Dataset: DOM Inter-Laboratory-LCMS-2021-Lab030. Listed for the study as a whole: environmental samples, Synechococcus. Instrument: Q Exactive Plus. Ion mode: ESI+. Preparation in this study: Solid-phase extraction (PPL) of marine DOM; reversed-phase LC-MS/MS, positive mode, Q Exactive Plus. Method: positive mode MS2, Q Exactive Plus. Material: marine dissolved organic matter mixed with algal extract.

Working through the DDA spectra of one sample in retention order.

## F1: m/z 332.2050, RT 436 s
strong (>30%): 187.111 [C13H15O+] 205.121 [C13H17O2+] 233.116 [C14H17O3+] 265.142 [C15H21O4+]
medium (5-30%): 215.106 [C14H15O2+] 237.147 [C14H21O3+] 251.126 [C14H19O4+] 283.116 283.152 [C15H23O5+] 297.169 [C16H25O5+]
-> C16H30NO6+; most likely C16H26O6 as [M+NH4]+. No structure assigned. Estimated probability 0.99.

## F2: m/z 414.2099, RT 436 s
strong (>30%): 259.132 287.126 [C17H19O4+] 301.142 [C18H21O4+] 305.137 [C17H21O5+] 319.152 [C18H23O5+] 347.146 [C19H23O6+] 351.178 [C19H27O6+] 365.157 [C19H25O7+] 379.173 [C20H27O7+] 397.188
-> C20H32NO8+; most likely C20H28O8 as [M+NH4]+. No structure assigned. Estimated probability 0.95.

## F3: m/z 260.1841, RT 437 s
strong (>30%): 127.075 [C7H11O2+] 165.127 [C11H17O+] 193.121 [C12H17O2+] 211.132 [C12H19O3+] 225.147 [C13H21O3+]
medium (5-30%): 71.049 [C4H7O+] 79.054 [C6H7+] 109.064 [C7H9O+] 147.116 [C11H15+] 185.116 [C10H17O3+]
-> Ion formula C13H26NO4+; adduct and structure open. Estimated probability 1.00.

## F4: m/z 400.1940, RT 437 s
strong (>30%): 245.116 291.121 [C16H19O5+] 305.137 [C17H21O5+] 319.116 [C17H19O6+] 323.147 [C17H23O6+] 333.131 [C18H21O6+] 333.168 351.141 [C18H23O7+] 365.155 383.166
-> C19H30NO8+; most likely C19H26O8 as [M+NH4]+. No structure assigned. Estimated probability 0.96.

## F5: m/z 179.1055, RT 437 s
strong (>30%): 91.054 [C7H7+] 133.100 [C10H13+] 151.111 [C10H15O+] 161.095 [C11H13O+] 179.106 [precursor]
medium (5-30%): 95.049 [C6H7O+] 105.069 [C8H9+] 109.064 [C7H9O+] 119.085 [C9H11+] 143.085 [C11H11+]
-> Ion formula C11H15O2+; adduct and structure open. Estimated probability 1.00.
